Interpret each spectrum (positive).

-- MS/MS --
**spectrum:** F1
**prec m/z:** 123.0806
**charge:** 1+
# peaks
123.081/1000 <precursor>
105.070/30 <C8H9+>
100.024/26
97.065/18 <C6H9O+>
97.028/15
97.008/22
96.081/20
96.053/23
96.044/50
95.086/21 <C7H11+>
95.049/169 <C6H7O+>
88.023/15
83.060/20
81.070/34 <C6H9+>
80.050/15
79.054/50 <C6H7+>
79.018/19 <C5H3O+>
72.937/21
68.050/24
67.055/39 <C5H7+>
57.898/11
55.935/95
Assignment: Ion C8H11O+, likely [M+H]+ of C8H10O; structure open. Estimated probability 0.95. It comes off at 0.0 min.
Structure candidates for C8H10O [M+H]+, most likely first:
  4-Ethylphenol, CCc1ccc(O)cc1 0.12
  2-Ethylphenol, CCc1ccccc1O 0.07
  3-Ethylphenol, CCc1cccc(O)c1 0.06
  2-Phenylethanol, OCCc1ccccc1 0.03
  1-Phenylethanol, CC(O)c1ccccc1 0.03
  other 0.69

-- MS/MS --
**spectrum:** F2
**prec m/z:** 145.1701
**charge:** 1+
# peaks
145.170/38 <precursor>
123.965/65
122.019/264
121.966/145
103.956/33
101.116/92
100.112/1000 <C6H14N+>
84.960/60
72.081/89 <C4H10N+>
Assignment: Ion C8H21N2+, likely [M+H]+ of C8H20N2; structure open. Class: Organonitrogen compounds. Estimated probability 0.93. It comes off at 0.1 min.

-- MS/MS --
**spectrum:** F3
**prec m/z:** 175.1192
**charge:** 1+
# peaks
175.119/647 <precursor>
159.076/239
158.092/188 <C6H12N3O2+>
157.108/38 <C6H13N4O+>
149.012/33
130.098/217 <C5H12N3O+>
117.074/33
117.055/68
116.071/605 <C5H10NO2+ (piece *CCCC(N)C(=O)O)>
115.087/96 <C5H11N2O+>
114.055/33
113.071/170 <C5H9N2O+>
112.087/72 <C5H10N3+>
112.076/43
72.081/57 <C4H10N+>
71.069/37
70.065/1000 <C4H8N+>
60.056/640
Assignment: Arginine, C6H14N4O2, [M+H]+, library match (level 2). SMILES C(CNC(=N)N)CC(N)C(=O)O. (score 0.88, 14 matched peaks). It comes off at 0.2 min.

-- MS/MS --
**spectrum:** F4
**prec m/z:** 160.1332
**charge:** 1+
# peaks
160.133/1000 <precursor>
133.035/82
113.964/14
103.024/13
102.063/24
101.060/407 <C5H9O2+>
83.049/34 <C5H7O+>
81.017/18
60.081/274 <C3H10N+>
59.050/14
55.055/91 <C4H7+>
Assignment: Composition C8H18NO2+; not identified further. Estimated probability 1.00. It comes off at 0.3 min.

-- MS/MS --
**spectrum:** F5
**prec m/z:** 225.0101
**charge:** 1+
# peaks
225.010/71 <precursor>
183.018/77
167.004/89 <C5H8KN2S+>
166.007/132
165.007/1000 <C5H6KN2O2+>
163.060/40
155.022/53 <C4H8KN2O2+>
146.996/152 <C5H4KN2O+>
145.050/58
140.035/43
138.013/32
137.012/253 <C4H6KN2O+>
127.039/37
119.001/40
97.028/43 <C5H5O2+>
91.039/72
85.029/102 <C4H5O2+>
84.081/40 <C5H10N+>
61.029/38
Assignment: Ion C7H10KN2O2S+, likely [M+K]+ of C7H10N2O2S; structure open. Estimated probability 0.98. It comes off at 0.3 min.
Structure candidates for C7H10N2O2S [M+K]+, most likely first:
  Mafenide, NCc1ccc(S(N)(=O)=O)cc1 0.33
  5-ethyl-5-methyl-2-sulfanylidene-1,3-diazinane-4,6-dione, CCC1(C)C(=O)NC(=S)NC1=O 0.03
  other 0.64

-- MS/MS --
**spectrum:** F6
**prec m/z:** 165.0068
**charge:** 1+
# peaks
165.007/1000 <precursor>
156.023/31
155.022/216
146.996/122 <C5H4KN2O+>
142.035/62
139.010/53
138.013/103
137.012/866 <C4H6KN2O+>
123.044/96
120.081/58
119.049/40
119.019/27
119.001/72 <C4H4KN2+>
84.960/73
74.024/77 <C2H4NO2+>
Assignment: Composition C5H6KN2O2+; not identified further. Possibly formed in the source. Estimated probability 0.98. It comes off at 0.3 min.

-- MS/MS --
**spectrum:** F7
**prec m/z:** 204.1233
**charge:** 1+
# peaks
204.123/459 <precursor>
186.076/44
159.113/161
158.081/45 <C7H12NO3+>
145.050/151 <C6H9O4+>
144.102/41 <C7H14NO2+>
118.086/198 <C5H12NO2+>
86.032/44
85.029/1000 <C4H5O2+>
72.081/112 <C4H10N+>
70.065/99 <C4H8N+>
60.081/189 <C3H10N+>
60.045/242 <C2H6NO+>
Assignment: Composition C9H18NO4+; not identified further. Estimated probability 1.00. It comes off at 0.3 min.

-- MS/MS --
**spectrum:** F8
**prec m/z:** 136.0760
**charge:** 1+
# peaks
136.076/888 <precursor>
121.065/332
120.053/61
119.049/639 <C8H7O+>
119.016/51
118.065/51 <C8H8N+>
109.065/35
94.040/32
92.058/87
91.054/1000 <C7H7+>
79.021/95
73.029/121
65.006/60
55.018/82 <C3H3O+>
Assignment: Composition C8H10NO+; not identified further. Possibly formed in the source. Estimated probability 1.00. It comes off at 0.4 min.

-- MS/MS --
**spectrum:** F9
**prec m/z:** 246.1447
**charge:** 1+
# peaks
229.118/583 <C10H17N2O4+>
228.134/299 <C10H18N3O3+>
211.108/60 <C10H15N2O3+>
200.129/48
184.117/71
183.113/1000 <C9H15N2O2+>
182.129/49 <C9H16N3O+>
157.097/79 <C7H13N2O2+>
155.118/55 <C8H15N2O+>
138.092/47 <C8H12NO+>
129.103/229 <C6H13N2O+>
127.051/61 <C5H7N2O2+>
118.086/495 <C5H12NO2+>
114.055/49 <C5H8NO2+>
102.055/80 <C4H8NO2+>
101.071/88 <C4H9N2O+>
86.097/468 <C5H12N+>
84.081/86 <C5H10N+>
84.045/393 <C4H6NO+>
83.061/109 <C4H7N2+>
72.081/596 <C4H10N+>
70.065/55 <C4H8N+>
Assignment: Composition C10H20N3O4+; not identified further. Class: Carboxylic acids and derivatives. Estimated probability 1.00. It comes off at 0.4 min.

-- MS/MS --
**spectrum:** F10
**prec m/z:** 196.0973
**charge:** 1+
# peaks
196.097/842 <precursor>
102.063/40
101.060/635 <C5H9O2+>
97.048/58
96.044/1000 <C5H6NO+>
87.044/34
83.049/104 <C5H7O+>
81.034/51 <C5H5O+>
59.050/41 <C3H7O+>
55.055/246 <C4H7+>
Assignment: Composition C10H14NO3+; not identified further. Estimated probability 0.99. It comes off at 0.4 min.
Structure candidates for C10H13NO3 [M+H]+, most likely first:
  5-(4-oxo-1-pyridinyl)pentanoic acid, O=C(O)CCCCn1ccc(=O)cc1 0.14
  O=C([O-])CCCC[n+]1cccc(O)c1 (in silico) 0.03
  other 0.83

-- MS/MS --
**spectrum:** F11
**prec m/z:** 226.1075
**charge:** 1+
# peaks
226.107/1000 <precursor>
208.097/217 <C11H14NO3+>
173.081/40 <C8H13O4+>
156.077/41
155.070/37
145.050/49 <C6H9O4+>
140.035/45 <C6H6NO3+>
127.059/67
127.039/34
126.055/987 <C6H8NO2+>
111.044/100 <C6H7O2+>
110.071/54
108.045/415 <C6H6NO+>
102.063/35
101.060/650 <C5H9O2+>
97.028/97 <C5H5O2+>
87.044/49 <C4H7O2+>
85.029/79 <C4H5O2+>
84.081/208 <C5H10N+>
83.049/118 <C5H7O+>
59.050/42 <C3H7O+>
55.055/276 <C4H7+>
Assignment: Ion C11H16NO4+, likely [M+H]+ of C11H15NO4; structure open. Estimated probability 0.84. It comes off at 0.4 min.

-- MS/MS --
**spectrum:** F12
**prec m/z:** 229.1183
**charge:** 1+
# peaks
229.118/1000 <precursor>
212.092/228 <C10H14NO4+>
211.108/507 <C10H15N2O3+>
193.098/441 <C10H13N2O2+>
183.113/392 <C9H15N2O2+>
182.081/222 <C9H12NO3+>
175.087/344 <C10H11N2O+>
152.071/176 <C8H10NO2+>
151.087/190 <C8H11N2O+>
142.087/425 <C7H12NO2+>
140.071/215 <C7H10NO2+>
118.086/226 <C5H12NO2+>
111.044/568 <C6H7O2+>
100.076/175 <C5H10NO+>
98.060/278 <C5H8NO+>
86.096/163 <C5H12N+>
84.081/247 <C5H10N+>
84.045/357 <C4H6NO+>
83.049/179 <C5H7O+>
81.034/685 <C5H5O+>
72.081/509 <C4H10N+>
70.065/572 <C4H8N+>
Assignment: Composition C10H17N2O4+; not identified further. Class: Carboxylic acids and derivatives. Estimated probability 1.00. It comes off at 0.4 min.

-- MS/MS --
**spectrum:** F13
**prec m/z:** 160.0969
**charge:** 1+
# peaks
160.097/310 <precursor>
143.090/81
142.087/1000 <C7H12NO2+>
131.975/74
124.076/100 <C7H10NO+>
114.128/44
113.964/243
101.060/161 <C5H9O2+>
99.063/42
98.060/702 <C5H8NO+>
86.097/38
86.060/111 <C4H8NO+>
72.937/36
70.065/53 <C4H8N+>
60.081/86 <C3H10N+>
55.055/33
Assignment: Ion C7H14NO3+, likely [M+H]+ of C7H13NO3; structure open. Estimated probability 0.93. It comes off at 0.4 min.
Structure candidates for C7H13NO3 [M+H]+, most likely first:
  1-(2,3-dihydroxypropyl)pyrrolidin-2-one, O=C1CCCN1CC(O)CO (in silico) 0.12
  other 0.88

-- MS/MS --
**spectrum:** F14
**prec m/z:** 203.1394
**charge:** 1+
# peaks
203.139/33 <precursor>
144.066/31
138.055/101
126.055/47 <C6H8NO2+>
114.055/69 <C5H8NO2+>
87.100/57
86.097/1000 <C5H12N+>
85.029/119 <C4H5O2+>
Assignment: Ion C9H19N2O3+, likely [M+H]+ of C9H18N2O3; structure open. Class: Carboxylic acids and derivatives. Estimated probability 0.95. It comes off at 0.4 min.
Structure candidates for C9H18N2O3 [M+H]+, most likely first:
  Leu-ala, CC(C)CC(N)C(=O)NC(C)C(=O)O 0.21
  H-ile-ala-oh, CCC(C)C(N)C(=O)NC(C)C(=O)O 0.06
  other 0.73

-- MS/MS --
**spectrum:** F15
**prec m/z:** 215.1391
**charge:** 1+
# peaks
215.139/267 <precursor>
198.077/43
152.071/40
147.113/34
130.087/50 <C6H12NO2+>
129.103/125 <C6H13N2O+>
116.071/56 <C5H10NO2+>
84.081/115 <C5H10N+>
72.081/83 <C4H10N+>
71.069/47
70.065/1000 <C4H8N+>
Assignment: Ion C10H19N2O3+, likely [M+H]+ of C10H18N2O3; structure open. Class: Carboxylic acids and derivatives. Estimated probability 0.99. It comes off at 0.4 min.
Structure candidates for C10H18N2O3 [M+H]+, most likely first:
  H-Pro-Val-OH, CC(C)C(NC(=O)C1CCCN1)C(=O)O 0.16
  other 0.84

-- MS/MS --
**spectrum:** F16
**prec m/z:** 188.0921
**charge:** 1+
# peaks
188.093/103 <precursor>
171.085/102
170.081/1000 <C8H12NO3+>
165.007/65
148.061/41 <C5H10NO4+>
144.102/31
142.123/31
142.087/216 <C7H12NO2+>
137.012/34
131.071/93 <C6H11O3+>
130.050/230 <C5H8NO3+>
128.071/30
124.076/159 <C7H10NO+>
118.086/87 <C5H12NO2+>
103.039/61 <C4H7O3+>
102.055/42 <C4H8NO2+>
100.076/30
96.081/77 <C6H10N+>
86.097/452 <C5H12N+>
84.045/669 <C4H6NO+>
72.081/108 <C4H10N+>
Assignment: Composition C8H14NO4+; not identified further. Class: Carboxylic acids and derivatives. Estimated probability 0.98. It comes off at 0.4 min.

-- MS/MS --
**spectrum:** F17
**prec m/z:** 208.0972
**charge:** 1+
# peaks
208.097/1000 <precursor>
192.066/68 <C10H10NO3+>
191.082/69
190.087/71 <C11H12NO2+>
184.970/76
164.107/56 <C10H14NO+>
164.071/78 <C9H10NO2+>
163.095/96
162.091/954 <C10H12NO+>
150.055/62 <C8H8NO2+>
145.065/106 <C10H9O+>
129.102/57
124.040/281 <C6H6NO2+>
123.092/64
110.060/195 <C6H8NO+>
109.076/182
101.060/256 <C5H9O2+>
87.044/135 <C4H7O2+>
86.097/90
86.060/83 <C4H8NO+>
70.065/72 <C4H8N+>
55.055/75 <C4H7+>
Assignment: Composition C11H14NO3+; not identified further. Estimated probability 0.98. It comes off at 0.4 min.

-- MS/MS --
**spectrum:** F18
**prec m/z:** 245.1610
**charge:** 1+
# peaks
245.161/1000 <precursor>
228.134/161 <C10H18N3O3+>
227.150/28 <C10H19N4O2+>
186.113/210 <C9H16NO3+ (piece *CCCC(NC(=O)CCC)C(=O)O)>
185.129/99 <C9H17N2O2+>
183.113/49
175.119/186 <C6H15N4O2+ (piece *NC(CCCN=C(N)N)C(=O)O)>
158.093/234 <C6H12N3O2+ (piece *C(CCCN=C(N)N)C(=O)O)>
142.123/34 <C8H16NO+>
130.098/27 <C5H12N3O+>
118.086/36
116.071/131 <C5H10NO2+>
115.087/115 <C5H11N2O+>
114.103/31 <C5H12N3+>
113.071/52 <C5H9N2O+>
112.087/57 <C5H10N3+>
100.076/35 <C5H10NO+>
88.076/28 <C4H10NO+ (piece *NC(=O)CCC)>
86.097/27
72.081/54 <C4H10N+>
70.065/171 <C4H8N+>
60.056/39
Assignment: C10H20N4O3, seen as [M+H]+. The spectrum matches C4:0 N-Acyl Arginine, CCCC(=O)NC(CCCN=C(N)N)C(=O)O (MSI level 2). It comes off at 0.4 min.

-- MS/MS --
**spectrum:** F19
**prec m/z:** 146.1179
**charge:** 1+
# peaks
146.118/1000 <precursor>
130.050/54
102.055/57 <C4H8NO2+>
88.047/32
87.044/691 <C4H7O2+>
84.081/30 <C5H10N+>
84.045/162 <C4H6NO+>
60.081/361 <C3H10N+>
Assignment: Composition C7H16NO2+; not identified further. Estimated probability 1.00. It comes off at 0.4 min.

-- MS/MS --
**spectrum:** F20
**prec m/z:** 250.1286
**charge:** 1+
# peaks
204.087/194 <C8H14NO5+>
186.076/183 <C8H12NO4+>
168.066/69 <C8H10NO3+>
144.066/306 <C6H10NO3+>
138.055/276 <C7H8NO2+>
127.059/62
126.055/1000 <C6H8NO2+>
98.060/70 <C5H8NO+>
96.044/62 <C5H6NO+>
84.045/342 <C4H6NO+>
70.065/43 <C4H8N+>
60.045/91 <C2H6NO+>
Assignment: Composition C10H20NO6+; not identified further. Class: Organooxygen compounds. Estimated probability 1.00. It comes off at 0.4 min.

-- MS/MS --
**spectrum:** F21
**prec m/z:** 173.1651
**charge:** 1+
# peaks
173.165/553 <precursor>
157.142/42
156.138/446 <C9H18NO+>
131.118/125 <C6H15N2O+>
128.951/41
115.076/377
114.092/259 <C6H12NO+>
103.123/79 <C5H15N2+>
100.076/83 <C5H10NO+>
87.100/60
87.044/278
86.097/1000 <C5H12N+>
72.081/55 <C4H10N+>
71.049/67 <C4H7O+>
70.065/32
58.066/40 <C3H8N+>
Assignment: Ion C9H21N2O+, likely [M+H]+ of C9H20N2O; structure open. Class: Carboximidic acids and derivatives. Estimated probability 0.96. It comes off at 0.5 min.

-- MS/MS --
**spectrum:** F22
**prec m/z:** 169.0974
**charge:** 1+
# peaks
169.097/1000 <precursor>
153.066/35 <C7H9N2O2+>
152.090/56
152.071/38 <C8H10NO2+>
151.087/645 <C8H11N2O+>
146.030/56
142.147/30
139.087/35 <C7H11N2O+>
134.080/31
133.076/410 <C8H9N2+>
128.020/89
125.108/46 <C7H13N2+>
124.112/36
124.076/50 <C7H10NO+>
122.088/81
121.084/60
121.076/46 <C7H9N2+>
120.081/97
111.044/33 <C6H7O2+>
109.065/55 <C7H9O+>
100.112/74
70.065/50 <C4H8N+>
Assignment: Ion C8H13N2O2+, likely [M+H]+ of C8H12N2O2; structure open. Estimated probability 0.94. It comes off at 0.5 min.
Structure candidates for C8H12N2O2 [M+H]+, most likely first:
  2-[5-(2-hydroxyethyl)pyrazin-2-yl]ethanol, OCCc1cnc(CCO)cn1 0.30
  2-[3-(2-hydroxyethyl)pyrazin-2-yl]ethanol, OCCc1nccnc1CCO 0.11
  other 0.59

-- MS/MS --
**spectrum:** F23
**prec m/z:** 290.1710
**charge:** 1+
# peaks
215.139/64 <C10H19N2O3+>
201.124/170 <C9H17N2O3+>
187.145/236 <C9H19N2O2+>
181.097/46 <C9H13N2O2+>
174.132/112
173.129/1000 <C8H17N2O2+>
171.113/85 <C8H15N2O2+>
143.118/395 <C7H15N2O+>
136.076/50 <C8H10NO+>
128.107/95 <C7H14NO+>
120.066/54 <C4H10NO3+>
100.076/53 <C5H10NO+>
87.100/54
87.055/89 <C3H7N2O+>
86.097/583 <C5H12N+>
86.060/50 <C4H8NO+>
84.081/122 <C5H10N+>
75.056/60 <C2H7N2O+>
74.060/82 <C3H8NO+>
72.081/101 <C4H10N+>
70.065/107 <C4H8N+>
60.045/94 <C2H6NO+>
Assignment: Ion C12H24N3O5+, likely [M+H]+ of C12H23N3O5; structure open. Estimated probability 0.97. It comes off at 0.5 min.
Structure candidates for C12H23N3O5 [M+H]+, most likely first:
  Leu-Ser-Ala, CC(C)CC(N)C(=O)NC(CO)C(=O)NC(C)C(=O)O 0.16
  Ile-Ser-Ala, CCC(C)C(N)C(=O)NC(CO)C(=O)NC(C)C(=O)O 0.05
  other 0.79

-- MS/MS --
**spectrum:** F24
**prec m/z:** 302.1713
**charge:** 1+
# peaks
284.160/56 <C13H22N3O4+>
215.139/358 <C10H19N2O3+>
202.108/77 <C9H16NO4+>
201.124/250 <C9H17N2O3+>
200.140/126 <C9H18N3O2+>
187.145/245 <C9H19N2O2+>
185.129/129 <C9H17N2O2+>
185.092/152 <C8H13N2O3+>
183.113/76 <C9H15N2O2+>
157.134/555 <C8H17N2O+>
157.097/275 <C7H13N2O2+>
143.118/86 <C7H15N2O+>
129.103/55 <C6H13N2O+>
120.066/59 <C4H10NO3+>
116.071/86 <C5H10NO2+>
110.071/61 <C5H8N3+>
86.097/1000 <C5H12N+>
84.081/90 <C5H10N+>
74.060/70 <C3H8NO+>
72.081/106 <C4H10N+>
70.065/473 <C4H8N+>
60.045/62 <C2H6NO+>
Assignment: Ion C13H24N3O5+, likely [M+H]+ of C13H23N3O5; structure open. Estimated probability 0.97. It comes off at 0.5 min.
Structure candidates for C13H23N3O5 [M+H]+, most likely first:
  Ser-Pro-Val, CC(C)C(NC(=O)C1CCCN1C(=O)C(N)CO)C(=O)O 0.09
  Pro-Ser-Val, CC(C)C(NC(=O)C(CO)NC(=O)C1CCCN1)C(=O)O 0.05
  other 0.86

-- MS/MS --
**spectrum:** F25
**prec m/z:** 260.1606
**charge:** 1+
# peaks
244.138/72
243.153/129
243.134/393 <C11H19N2O4+>
242.150/1000 <C11H20N3O3+>
216.032/66
198.133/110
197.129/792 <C10H17N2O2+>
196.145/247 <C10H18N3O+>
171.113/59 <C8H15N2O2+>
157.134/97 <C8H17N2O+>
143.118/371 <C7H15N2O+>
132.102/317 <C6H14NO2+>
129.066/296 <C5H9N2O2+>
101.071/106 <C4H9N2O+>
87.100/51
86.097/955 <C5H12N+>
84.081/93 <C5H10N+>
84.045/429 <C4H6NO+>
83.061/441 <C4H7N2+>
75.056/64 <C2H7N2O+>
70.065/233 <C4H8N+>
69.070/56 <C5H9+>
Assignment: Ion C11H22N3O4+, likely [M+H]+ of C11H21N3O4; structure open. Class: Carboxylic acids and derivatives. Estimated probability 0.99. It comes off at 0.5 min.
Structure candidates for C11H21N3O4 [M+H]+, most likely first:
  Gln-Ile, CCC(C)C(NC(=O)C(N)CCC(N)=O)C(=O)O 0.10
  Gln-Leu, CC(C)CC(NC(=O)C(N)CCC(N)=O)C(=O)O 0.06
  other 0.84

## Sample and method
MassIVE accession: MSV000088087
